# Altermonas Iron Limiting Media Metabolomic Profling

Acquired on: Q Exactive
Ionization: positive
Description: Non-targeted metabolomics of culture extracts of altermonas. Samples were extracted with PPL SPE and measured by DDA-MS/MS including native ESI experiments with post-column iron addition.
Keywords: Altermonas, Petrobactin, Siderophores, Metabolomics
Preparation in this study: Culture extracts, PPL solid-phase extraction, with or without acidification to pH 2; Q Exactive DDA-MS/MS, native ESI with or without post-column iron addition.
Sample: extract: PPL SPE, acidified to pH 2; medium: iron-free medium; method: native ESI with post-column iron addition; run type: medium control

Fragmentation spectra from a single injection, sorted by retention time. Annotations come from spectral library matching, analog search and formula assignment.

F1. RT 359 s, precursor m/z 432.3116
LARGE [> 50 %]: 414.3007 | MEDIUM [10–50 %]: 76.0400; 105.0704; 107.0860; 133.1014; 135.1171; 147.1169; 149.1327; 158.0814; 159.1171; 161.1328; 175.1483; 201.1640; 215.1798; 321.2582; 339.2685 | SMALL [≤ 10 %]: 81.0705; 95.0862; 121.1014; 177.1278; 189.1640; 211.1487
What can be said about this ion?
Neutral formula C26H43NO5 ([M+H-H2O]+); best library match Glycoursodeoxycholic acid, SMILES OC(=O)CNC(=O)CCC(C)C1CCC2C3C(O)CC4CC(O)CCC4(C)C3CCC12C. (Steroids and steroid derivatives).
Fragment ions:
- 414.3007 C26H40NO3+ (H2O lost)
- 339.2685 C24H35O+ (C2H7NO3 lost)
- 321.2582 C24H33+
- 215.1798 C16H23+
- 211.1487 C16H19+
- 201.1640 C15H21+
- 189.1640 C14H21+
- 177.1278 C12H17O+
- 175.1483 C13H19+
- 161.1328 C12H17+
- 159.1171 C12H15+
- 158.0814 C7H12NO3+
- 149.1327 C11H17+
- 147.1169 C11H15+
- 135.1171 C10H15+
- 133.1014 C10H13+
- 121.1014 C9H13+
- 107.0860 C8H11+
- 105.0704 C8H9+
- 95.0862 C7H11+
- 81.0705 C6H9+
- 76.0400 C2H6NO2+

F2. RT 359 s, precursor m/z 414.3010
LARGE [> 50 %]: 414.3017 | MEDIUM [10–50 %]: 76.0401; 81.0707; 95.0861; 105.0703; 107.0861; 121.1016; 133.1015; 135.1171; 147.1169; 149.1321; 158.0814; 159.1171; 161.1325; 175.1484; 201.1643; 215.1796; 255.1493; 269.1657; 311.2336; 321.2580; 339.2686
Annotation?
Composition C26H40NO3+; not identified further. Class: Steroids and steroid derivatives. May be an in-source fragment.
Fragment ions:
- 414.3017 precursor
- 339.2686 C24H35O+ (C2H5NO2 lost)
- 321.2580 C24H33+ (C2H7NO3 lost)
- 215.1796 C16H23+
- 201.1643 C15H21+
- 175.1484 C13H19+
- 161.1325 C12H17+
- 159.1171 C12H15+
- 158.0814 C7H12NO3+
- 149.1321 C11H17+
- 147.1169 C11H15+
- 135.1171 C10H15+
- 133.1015 C10H13+
- 121.1016 C9H13+
- 107.0861 C8H11+
- 105.0703 C8H9+
- 95.0861 C7H11+
- 81.0707 C6H9+
- 76.0401 C2H6NO2+

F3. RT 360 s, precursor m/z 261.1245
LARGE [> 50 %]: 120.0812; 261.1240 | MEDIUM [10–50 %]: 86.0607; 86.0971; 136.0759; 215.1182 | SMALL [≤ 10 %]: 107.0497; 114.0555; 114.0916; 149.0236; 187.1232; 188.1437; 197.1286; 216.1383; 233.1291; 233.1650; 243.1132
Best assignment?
C14H17N2O3+; most likely C14H16N2O3 as [M+H]+. No structure assigned. Class: Carboxylic acids and derivatives.
Possible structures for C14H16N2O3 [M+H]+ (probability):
- cyclo(Phe-4-Hyp), O=C1C(Cc2ccccc2)N=C(O)C2CC(O)CN12 0.26
- cyclo(-L-Phe-D-6-Hyp), O=C1C(Cc2ccccc2)N=C(O)C2(O)CCCN12 0.10
- 3S-hydroxylcyclo(S-Pro-S-Phe), O=C1NC(Cc2ccccc2)C(=O)N2C(O)CCC12 0.04
- none of these 0.60
Fragment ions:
- 261.1240 precursor
- 243.1132 C14H15N2O2+ (H2O lost)
- 233.1291 C13H17N2O2+ (CO lost)
- 215.1182 C13H15N2O+ (CH2O2 lost)
- 187.1232 C12H15N2+ (C2H2O3 lost)
- 149.0236 C8H5O3+
- 136.0759 C8H10NO+
- 120.0812 C8H10N+
- 114.0555 C5H8NO2+
- 107.0497 C7H7O+
- 86.0971 C5H12N+
- 86.0607 C4H8NO+

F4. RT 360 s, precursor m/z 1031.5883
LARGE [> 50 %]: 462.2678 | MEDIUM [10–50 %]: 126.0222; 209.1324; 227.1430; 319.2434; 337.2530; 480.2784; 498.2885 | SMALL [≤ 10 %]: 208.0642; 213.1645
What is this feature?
Composition C52H91N2O14S2+; not identified further. Class: Steroids and steroid derivatives.
Possible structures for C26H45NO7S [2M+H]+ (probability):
- Taurocholic acid, CC(CCC(=O)NCCS(=O)(=O)O)C1CCC2C3C(O)CC4CC(O)CCC4(C)C3CC(O)C12C 0.30
- none of these 0.70
Fragment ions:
- 462.2678 C26H40NO4S+
- 227.1430 C16H19O+
- 208.0642 C7H14NO4S+
- 126.0222 C2H8NO3S+

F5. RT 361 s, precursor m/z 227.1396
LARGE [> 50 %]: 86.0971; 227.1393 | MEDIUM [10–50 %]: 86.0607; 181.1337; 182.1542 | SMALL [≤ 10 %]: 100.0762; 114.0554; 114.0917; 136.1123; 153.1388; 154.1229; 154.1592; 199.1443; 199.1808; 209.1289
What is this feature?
Composition C11H19N2O3+; not identified further. Class: Carboxylic acids and derivatives.
Fragment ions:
- 227.1393 precursor
- 209.1289 C11H17N2O2+ (H2O lost)
- 199.1443 C10H19N2O2+ (CO lost)
- 181.1337 C10H17N2O+ (CH2O2 lost)
- 153.1388 C9H17N2+ (C2H2O3 lost)
- 114.0917 C6H12NO+
- 114.0554 C5H8NO2+
- 86.0971 C5H12N+
- 86.0607 C4H8NO+

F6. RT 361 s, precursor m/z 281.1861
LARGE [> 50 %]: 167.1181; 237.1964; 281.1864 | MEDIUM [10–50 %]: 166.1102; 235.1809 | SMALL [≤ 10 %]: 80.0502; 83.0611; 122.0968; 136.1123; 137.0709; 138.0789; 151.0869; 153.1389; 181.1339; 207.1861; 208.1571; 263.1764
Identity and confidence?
Composition C15H25N2O3+; not identified further.
Fragment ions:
- 281.1864 precursor
- 263.1764 C15H23N2O2+ (H2O lost)
- 237.1964 C14H25N2O+ (CO2 lost)
- 235.1809 C14H23N2O+ (CH2O2 lost)
- 207.1861 C13H23N2+ (C2H2O3 lost)
- 181.1339 C10H17N2O+
- 167.1181 C9H15N2O+
- 166.1102 C9H14N2O+•
- 136.1123 C9H14N+
- 122.0968 C8H12N+
- 83.0611 C4H7N2+

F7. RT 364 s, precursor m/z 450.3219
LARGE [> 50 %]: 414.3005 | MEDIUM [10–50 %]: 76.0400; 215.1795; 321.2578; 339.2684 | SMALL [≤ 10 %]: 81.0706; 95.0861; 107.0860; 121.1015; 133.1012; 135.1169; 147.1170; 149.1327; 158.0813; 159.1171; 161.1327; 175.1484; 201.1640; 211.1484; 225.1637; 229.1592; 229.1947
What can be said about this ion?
[M+H]+ of C26H43NO5: Glycoursodeoxycholic acid, CC(CCC(=O)NCC(=O)O)C1CCC2C3C(O)CC4CC(O)CCC4(C)C3CCC12C, or an isomer much like it. Class: Steroids and steroid derivatives.
Possible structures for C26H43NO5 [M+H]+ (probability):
- glycodeoxycholic acid, CC(CCC(=O)NCC(=O)O)C1CCC2C3CCC4CC(O)CCC4(C)C3CC(O)C12C 0.30
- Glycoursodeoxycholic acid, CC(CCC(=O)NCC(=O)O)C1CCC2C3C(O)CC4CC(O)CCC4(C)C3CCC12C 0.11
- none of these 0.59
Fragment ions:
- 414.3005 C26H40NO3+ (2 H2O lost)
- 339.2684 C24H35O+
- 321.2578 C24H33+
- 229.1947 C17H25+
- 229.1592 C16H21O+
- 225.1637 C17H21+
- 215.1795 C16H23+
- 211.1484 C16H19+
- 201.1640 C15H21+
- 175.1484 C13H19+
- 161.1327 C12H17+
- 159.1171 C12H15+
- 158.0813 C7H12NO3+
- 149.1327 C11H17+
- 147.1170 C11H15+
- 135.1169 C10H15+
- 133.1012 C10H13+
- 121.1015 C9H13+
- 107.0860 C8H11+
- 81.0706 C6H9+
- 76.0400 C2H6NO2+

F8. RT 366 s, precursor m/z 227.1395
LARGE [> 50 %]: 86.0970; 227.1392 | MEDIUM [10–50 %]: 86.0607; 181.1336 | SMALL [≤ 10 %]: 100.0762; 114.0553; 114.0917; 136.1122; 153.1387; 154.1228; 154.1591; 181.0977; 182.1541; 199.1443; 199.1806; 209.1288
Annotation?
Composition C11H19N2O3+; not identified further. Class: Carboxylic acids and derivatives.
Fragment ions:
- 227.1392 precursor
- 199.1443 C10H19N2O2+ (CO lost)
- 181.1336 C10H17N2O+ (CH2O2 lost)
- 153.1387 C9H17N2+ (C2H2O3 lost)
- 114.0917 C6H12NO+
- 114.0553 C5H8NO2+
- 86.0970 C5H12N+
- 86.0607 C4H8NO+

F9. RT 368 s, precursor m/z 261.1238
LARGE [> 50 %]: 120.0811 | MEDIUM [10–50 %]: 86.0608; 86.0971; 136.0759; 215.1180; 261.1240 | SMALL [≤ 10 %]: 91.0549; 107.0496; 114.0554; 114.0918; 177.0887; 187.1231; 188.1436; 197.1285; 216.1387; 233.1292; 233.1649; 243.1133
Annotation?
Composition C14H17N2O3+; not identified further.
Fragment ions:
- 261.1240 precursor
- 243.1133 C14H15N2O2+ (H2O lost)
- 233.1292 C13H17N2O2+ (CO lost)
- 215.1180 C13H15N2O+ (CH2O2 lost)
- 187.1231 C12H15N2+ (C2H2O3 lost)
- 136.0759 C8H10NO+
- 120.0811 C8H10N+
- 114.0554 C5H8NO2+
- 107.0496 C7H7O+
- 86.0971 C5H12N+
- 86.0608 C4H8NO+

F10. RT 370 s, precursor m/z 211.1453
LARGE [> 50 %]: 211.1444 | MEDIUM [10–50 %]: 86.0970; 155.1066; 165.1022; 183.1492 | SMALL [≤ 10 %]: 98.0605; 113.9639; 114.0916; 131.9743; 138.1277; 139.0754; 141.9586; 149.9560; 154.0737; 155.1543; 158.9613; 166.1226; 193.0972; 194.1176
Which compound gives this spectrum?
C11H19N2O2+; most likely C11H18N2O2 as [M+H]+. No structure assigned. Class: Carboxylic acids and derivatives.
Possible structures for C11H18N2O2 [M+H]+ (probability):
- Cyclo(proline-leucine), CC(C)CC1NC(=O)C2CCCN2C1=O 0.29
- none of these 0.71
Fragment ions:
- 211.1444 precursor
- 194.1176 C11H16NO2+ (NH3 lost)
- 183.1492 C10H19N2O+ (CO lost)
- 166.1226 C10H16NO+ (CH3NO lost)
- 165.1022 C9H13N2O+ (C2H6O lost)
- 155.1543 C9H19N2+ (C2O2 lost)
- 155.1066 C9H15O2+ (C2H4N2 lost)
- 139.0754 C8H11O2+ (C3H8N2 lost)
- 138.1277 C9H16N+ (C2H3NO2 lost)
- 114.0916 C6H12NO+ (C5H7NO lost)
- 98.0605 C5H8NO+
- 86.0970 C5H12N+

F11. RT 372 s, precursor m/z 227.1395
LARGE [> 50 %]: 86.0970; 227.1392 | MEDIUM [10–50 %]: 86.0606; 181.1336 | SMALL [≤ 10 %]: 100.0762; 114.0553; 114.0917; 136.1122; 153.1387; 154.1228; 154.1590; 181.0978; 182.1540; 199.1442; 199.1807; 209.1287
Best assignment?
Composition C11H19N2O3+; not identified further. Class: Carboxylic acids and derivatives.
Fragment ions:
- 227.1392 precursor
- 209.1287 C11H17N2O2+ (H2O lost)
- 199.1442 C10H19N2O2+ (CO lost)
- 181.1336 C10H17N2O+ (CH2O2 lost)
- 153.1387 C9H17N2+ (C2H2O3 lost)
- 114.0917 C6H12NO+
- 114.0553 C5H8NO2+
- 86.0970 C5H12N+
- 86.0606 C4H8NO+

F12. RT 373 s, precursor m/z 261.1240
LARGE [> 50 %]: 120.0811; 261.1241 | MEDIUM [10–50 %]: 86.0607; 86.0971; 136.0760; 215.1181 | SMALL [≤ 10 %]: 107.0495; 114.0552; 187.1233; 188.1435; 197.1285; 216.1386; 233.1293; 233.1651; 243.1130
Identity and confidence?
C14H17N2O3+; most likely C14H16N2O3 as [M+H]+. No structure assigned. Class: Carboxylic acids and derivatives.
Possible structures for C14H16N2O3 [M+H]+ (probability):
- cyclo(Phe-4-Hyp), O=C1C(Cc2ccccc2)N=C(O)C2CC(O)CN12 0.26
- cyclo(-L-Phe-D-6-Hyp), O=C1C(Cc2ccccc2)N=C(O)C2(O)CCCN12 0.10
- 3S-hydroxylcyclo(S-Pro-S-Phe), O=C1NC(Cc2ccccc2)C(=O)N2C(O)CCC12 0.04
- none of these 0.60
Fragment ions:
- 261.1241 precursor
- 243.1130 C14H15N2O2+ (H2O lost)
- 233.1293 C13H17N2O2+ (CO lost)
- 215.1181 C13H15N2O+ (CH2O2 lost)
- 187.1233 C12H15N2+ (C2H2O3 lost)
- 136.0760 C8H10NO+
- 120.0811 C8H10N+
- 114.0552 C5H8NO2+
- 86.0971 C5H12N+
- 86.0607 C4H8NO+

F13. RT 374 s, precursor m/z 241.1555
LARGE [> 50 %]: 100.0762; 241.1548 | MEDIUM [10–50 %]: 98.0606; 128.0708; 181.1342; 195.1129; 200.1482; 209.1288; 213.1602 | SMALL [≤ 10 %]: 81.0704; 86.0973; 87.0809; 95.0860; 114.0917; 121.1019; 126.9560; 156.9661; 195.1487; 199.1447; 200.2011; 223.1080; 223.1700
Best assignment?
Composition C12H21N2O3+; not identified further.
Fragment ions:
- 241.1548 precursor
- 213.1602 C11H21N2O2+ (CO lost)
- 209.1288 C11H17N2O2+ (CH4O lost)
- 199.1447 C10H19N2O2+ (C2H2O lost)
- 195.1487 C11H19N2O+ (CH2O2 lost)
- 195.1129 C10H15N2O2+ (C2H6O lost)
- 181.1342 C10H17N2O+ (C2H4O2 lost)
- 128.0708 C6H10NO2+
- 121.1019 C9H13+
- 114.0917 C6H12NO+
- 100.0762 C5H10NO+
- 98.0606 C5H8NO+
- 95.0860 C7H11+
- 87.0809 C5H11O+
- 86.0973 C5H12N+
- 81.0704 C6H9+

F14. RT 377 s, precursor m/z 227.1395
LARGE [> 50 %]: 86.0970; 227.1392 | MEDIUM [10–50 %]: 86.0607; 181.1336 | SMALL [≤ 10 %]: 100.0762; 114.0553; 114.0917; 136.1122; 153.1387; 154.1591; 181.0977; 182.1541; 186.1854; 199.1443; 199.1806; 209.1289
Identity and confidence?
Composition C11H19N2O3+; not identified further. Class: Carboxylic acids and derivatives.
Fragment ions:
- 227.1392 precursor
- 209.1289 C11H17N2O2+ (H2O lost)
- 199.1443 C10H19N2O2+ (CO lost)
- 181.1336 C10H17N2O+ (CH2O2 lost)
- 181.0977 C9H13N2O2+ (C2H6O lost)
- 153.1387 C9H17N2+ (C2H2O3 lost)
- 114.0917 C6H12NO+
- 114.0553 C5H8NO2+
- 86.0970 C5H12N+
- 86.0607 C4H8NO+

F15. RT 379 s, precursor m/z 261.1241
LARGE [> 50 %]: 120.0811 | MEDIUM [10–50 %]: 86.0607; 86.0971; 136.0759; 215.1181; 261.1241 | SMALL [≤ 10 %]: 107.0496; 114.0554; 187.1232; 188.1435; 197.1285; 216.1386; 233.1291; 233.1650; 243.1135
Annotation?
C14H17N2O3+; most likely C14H16N2O3 as [M+H]+. No structure assigned. Class: Carboxylic acids and derivatives.
Possible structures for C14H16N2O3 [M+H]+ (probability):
- cyclo(Phe-4-Hyp), O=C1C(Cc2ccccc2)N=C(O)C2CC(O)CN12 0.26
- cyclo(-L-Phe-D-6-Hyp), O=C1C(Cc2ccccc2)N=C(O)C2(O)CCCN12 0.10
- 3S-hydroxylcyclo(S-Pro-S-Phe), O=C1NC(Cc2ccccc2)C(=O)N2C(O)CCC12 0.04
- none of these 0.60
Fragment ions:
- 261.1241 precursor
- 243.1135 C14H15N2O2+ (H2O lost)
- 233.1291 C13H17N2O2+ (CO lost)
- 215.1181 C13H15N2O+ (CH2O2 lost)
- 187.1232 C12H15N2+ (C2H2O3 lost)
- 136.0759 C8H10NO+
- 120.0811 C8H10N+
- 114.0554 C5H8NO2+
- 107.0496 C7H7O+
- 86.0971 C5H12N+
- 86.0607 C4H8NO+

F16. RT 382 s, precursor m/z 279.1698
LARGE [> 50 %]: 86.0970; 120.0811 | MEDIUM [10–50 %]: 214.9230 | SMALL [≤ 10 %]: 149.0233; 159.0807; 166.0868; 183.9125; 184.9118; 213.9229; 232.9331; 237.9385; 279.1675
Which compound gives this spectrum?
C15H23N2O3+; most likely C15H22N2O3 as [M+H]+. No structure assigned. Class: Carboxylic acids and derivatives.
Fragment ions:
- 279.1675 precursor
- 166.0868 C9H12NO2+
- 159.0807 C11H11O+
- 149.0233 C8H5O3+
- 120.0811 C8H10N+
- 86.0970 C5H12N+

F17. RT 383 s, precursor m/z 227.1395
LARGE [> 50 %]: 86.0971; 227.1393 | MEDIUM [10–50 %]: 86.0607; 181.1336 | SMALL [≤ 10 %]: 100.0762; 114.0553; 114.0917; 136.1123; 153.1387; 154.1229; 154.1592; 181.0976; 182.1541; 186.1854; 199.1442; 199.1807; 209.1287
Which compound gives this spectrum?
Composition C11H19N2O3+; not identified further. Class: Carboxylic acids and derivatives.
Fragment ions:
- 227.1393 precursor
- 209.1287 C11H17N2O2+ (H2O lost)
- 199.1442 C10H19N2O2+ (CO lost)
- 181.1336 C10H17N2O+ (CH2O2 lost)
- 181.0976 C9H13N2O2+ (C2H6O lost)
- 153.1387 C9H17N2+ (C2H2O3 lost)
- 114.0917 C6H12NO+
- 114.0553 C5H8NO2+
- 100.0762 C5H10NO+
- 86.0971 C5H12N+
- 86.0607 C4H8NO+

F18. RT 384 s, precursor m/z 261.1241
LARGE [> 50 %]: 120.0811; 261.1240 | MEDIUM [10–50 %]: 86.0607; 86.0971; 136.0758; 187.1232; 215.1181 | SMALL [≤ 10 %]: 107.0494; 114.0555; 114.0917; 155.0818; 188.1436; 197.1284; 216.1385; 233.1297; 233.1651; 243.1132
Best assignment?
C14H17N2O3+; most likely C14H16N2O3 as [M+H]+. No structure assigned. Class: Carboxylic acids and derivatives.
Possible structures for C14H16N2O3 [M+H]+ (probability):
- cyclo(Phe-4-Hyp), O=C1C(Cc2ccccc2)N=C(O)C2CC(O)CN12 0.26
- cyclo(-L-Phe-D-6-Hyp), O=C1C(Cc2ccccc2)N=C(O)C2(O)CCCN12 0.10
- 3S-hydroxylcyclo(S-Pro-S-Phe), O=C1NC(Cc2ccccc2)C(=O)N2C(O)CCC12 0.04
- none of these 0.60
Fragment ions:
- 261.1240 precursor
- 243.1132 C14H15N2O2+ (H2O lost)
- 233.1297 C13H17N2O2+ (CO lost)
- 215.1181 C13H15N2O+ (CH2O2 lost)
- 187.1232 C12H15N2+ (C2H2O3 lost)
- 136.0758 C8H10NO+
- 120.0811 C8H10N+
- 114.0555 C5H8NO2+
- 107.0494 C7H7O+
- 86.0971 C5H12N+
- 86.0607 C4H8NO+

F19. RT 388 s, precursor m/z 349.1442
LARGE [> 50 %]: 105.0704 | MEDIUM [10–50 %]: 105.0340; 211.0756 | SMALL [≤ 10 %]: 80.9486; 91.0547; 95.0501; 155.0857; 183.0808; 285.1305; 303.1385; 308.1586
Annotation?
Composition C22H21O4+; not identified further.
Fragment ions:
- 211.0756 C14H11O2+
- 183.0808 C13H11O+
- 155.0857 C12H11+
- 105.0704 C8H9+
- 105.0340 C7H5O+
- 91.0547 C7H7+

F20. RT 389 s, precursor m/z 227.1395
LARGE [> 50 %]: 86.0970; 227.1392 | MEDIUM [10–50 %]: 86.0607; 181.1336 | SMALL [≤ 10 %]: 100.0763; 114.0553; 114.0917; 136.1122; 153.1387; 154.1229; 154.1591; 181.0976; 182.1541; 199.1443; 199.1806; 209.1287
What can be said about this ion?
Composition C11H19N2O3+; not identified further. Class: Carboxylic acids and derivatives.
Fragment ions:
- 227.1392 precursor
- 209.1287 C11H17N2O2+ (H2O lost)
- 199.1443 C10H19N2O2+ (CO lost)
- 181.1336 C10H17N2O+ (CH2O2 lost)
- 181.0976 C9H13N2O2+ (C2H6O lost)
- 153.1387 C9H17N2+ (C2H2O3 lost)
- 114.0917 C6H12NO+
- 114.0553 C5H8NO2+
- 86.0970 C5H12N+
- 86.0607 C4H8NO+

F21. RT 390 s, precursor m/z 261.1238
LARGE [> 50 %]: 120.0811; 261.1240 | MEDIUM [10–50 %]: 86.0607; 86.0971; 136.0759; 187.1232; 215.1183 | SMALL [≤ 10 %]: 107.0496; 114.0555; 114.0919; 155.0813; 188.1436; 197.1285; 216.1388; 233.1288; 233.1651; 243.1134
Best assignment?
C14H17N2O3+; most likely C14H16N2O3 as [M+H]+. No structure assigned.
Possible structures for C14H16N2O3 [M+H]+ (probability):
- cyclo(Phe-4-Hyp), O=C1C(Cc2ccccc2)N=C(O)C2CC(O)CN12 0.26
- cyclo(-L-Phe-D-6-Hyp), O=C1C(Cc2ccccc2)N=C(O)C2(O)CCCN12 0.10
- 3S-hydroxylcyclo(S-Pro-S-Phe), O=C1NC(Cc2ccccc2)C(=O)N2C(O)CCC12 0.04
- none of these 0.60
Fragment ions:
- 261.1240 precursor
- 243.1134 C14H15N2O2+ (H2O lost)
- 233.1288 C13H17N2O2+ (CO lost)
- 215.1183 C13H15N2O+ (CH2O2 lost)
- 187.1232 C12H15N2+ (C2H2O3 lost)
- 136.0759 C8H10NO+
- 120.0811 C8H10N+
- 114.0555 C5H8NO2+
- 107.0496 C7H7O+
- 86.0971 C5H12N+
- 86.0607 C4H8NO+

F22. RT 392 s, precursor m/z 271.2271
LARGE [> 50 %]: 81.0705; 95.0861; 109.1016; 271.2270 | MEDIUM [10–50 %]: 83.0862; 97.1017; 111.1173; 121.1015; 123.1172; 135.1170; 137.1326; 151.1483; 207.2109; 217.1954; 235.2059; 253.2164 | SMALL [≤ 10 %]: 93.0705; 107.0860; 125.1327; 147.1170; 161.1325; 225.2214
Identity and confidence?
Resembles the [M+H]+ spectrum of 12-Hydroxy lauric acid (O=C(O)CCCCCCCCCCCO, m/z 217.1798); the precursor differs by +C4H6. Likely C16H30O3, observed as [M+H]+. The scaffold is a hypothesis.
Fragment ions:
- 271.2270 precursor
- 253.2164 C16H29O2+ (H2O lost)
- 235.2059 C16H27O+ (2 H2O lost)
- 217.1954 C16H25+ (3 H2O lost)
- 151.1483 C11H19+
- 147.1170 C11H15+
- 137.1326 C10H17+
- 135.1170 C10H15+
- 125.1327 C9H17+
- 123.1172 C9H15+
- 121.1015 C9H13+
- 111.1173 C8H15+
- 109.1016 C8H13+
- 107.0860 C8H11+
- 97.1017 C7H13+
- 95.0861 C7H11+
- 93.0705 C7H9+
- 83.0862 C6H11+
- 81.0705 C6H9+

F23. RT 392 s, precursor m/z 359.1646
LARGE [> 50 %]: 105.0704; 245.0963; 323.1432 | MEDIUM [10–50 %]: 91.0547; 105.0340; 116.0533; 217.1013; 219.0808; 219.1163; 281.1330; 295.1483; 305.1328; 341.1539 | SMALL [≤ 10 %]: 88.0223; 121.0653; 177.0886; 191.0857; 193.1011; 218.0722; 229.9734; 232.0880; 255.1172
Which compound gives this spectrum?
C24H23O3+; most likely C24H22O3 as [M+H]+. No structure assigned.
Fragment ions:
- 341.1539 C24H21O2+ (H2O lost)
- 323.1432 C24H19O+ (2 H2O lost)
- 305.1328 C24H17+ (3 H2O lost)
- 295.1483 C23H19+ (CH2O2 + H2O lost)
- 281.1330 C22H17+ (C2H6O3 lost)
- 255.1172 C20H15+
- 245.0963 C18H13O+
- 219.1163 C17H15+
- 219.0808 C16H11O+
- 217.1013 C17H13+
- 193.1011 C15H13+
- 191.0857 C15H11+
- 121.0653 C8H9O+
- 105.0704 C8H9+
- 105.0340 C7H5O+
- 91.0547 C7H7+

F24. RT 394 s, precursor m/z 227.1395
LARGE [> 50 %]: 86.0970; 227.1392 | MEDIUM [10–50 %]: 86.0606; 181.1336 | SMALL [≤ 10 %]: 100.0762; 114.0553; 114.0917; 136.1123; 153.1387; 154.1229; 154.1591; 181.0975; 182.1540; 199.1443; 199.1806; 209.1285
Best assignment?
C11H19N2O3+; most likely C11H18N2O3 as [M+H]+. No structure assigned. Class: Carboxylic acids and derivatives.
Possible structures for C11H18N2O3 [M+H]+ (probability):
- CC(C)CC1NC(=O)C2C(O)CCN2C1=O 0.27
- cyclo(L-Leu-L-4-Hyp), CC(C)CC1NC(=O)C2CC(O)CN2C1=O 0.12
- cyclo(2-Hydroxy-Pro-Leu), CC(C)CC1NC(=O)C2(O)CCCN2C1=O 0.09
- CCC(C)C1NC(=O)C2C(O)CCN2C1=O 0.06
- CC(C)CC1N=C(O)C2CCC(O)N2C1=O 0.06
- none of these 0.40
Fragment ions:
- 227.1392 precursor
- 209.1285 C11H17N2O2+ (H2O lost)
- 199.1443 C10H19N2O2+ (CO lost)
- 181.1336 C10H17N2O+ (CH2O2 lost)
- 181.0975 C9H13N2O2+ (C2H6O lost)
- 153.1387 C9H17N2+ (C2H2O3 lost)
- 114.0917 C6H12NO+
- 114.0553 C5H8NO2+
- 86.0970 C5H12N+
- 86.0606 C4H8NO+

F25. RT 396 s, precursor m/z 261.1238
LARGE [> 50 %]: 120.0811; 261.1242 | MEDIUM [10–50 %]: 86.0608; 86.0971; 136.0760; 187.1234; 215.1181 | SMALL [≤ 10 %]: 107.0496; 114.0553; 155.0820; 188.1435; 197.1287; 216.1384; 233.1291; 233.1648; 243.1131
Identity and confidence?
C14H17N2O3+; most likely C14H16N2O3 as [M+H]+. No structure assigned. Class: Carboxylic acids and derivatives.
Possible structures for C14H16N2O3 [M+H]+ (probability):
- cyclo(Phe-4-Hyp), O=C1C(Cc2ccccc2)N=C(O)C2CC(O)CN12 0.26
- cyclo(-L-Phe-D-6-Hyp), O=C1C(Cc2ccccc2)N=C(O)C2(O)CCCN12 0.10
- 3S-hydroxylcyclo(S-Pro-S-Phe), O=C1NC(Cc2ccccc2)C(=O)N2C(O)CCC12 0.04
- none of these 0.60
Fragment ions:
- 261.1242 precursor
- 243.1131 C14H15N2O2+ (H2O lost)
- 233.1291 C13H17N2O2+ (CO lost)
- 215.1181 C13H15N2O+ (CH2O2 lost)
- 187.1234 C12H15N2+ (C2H2O3 lost)
- 136.0760 C8H10NO+
- 120.0811 C8H10N+
- 114.0553 C5H8NO2+
- 107.0496 C7H7O+
- 86.0971 C5H12N+
- 86.0608 C4H8NO+
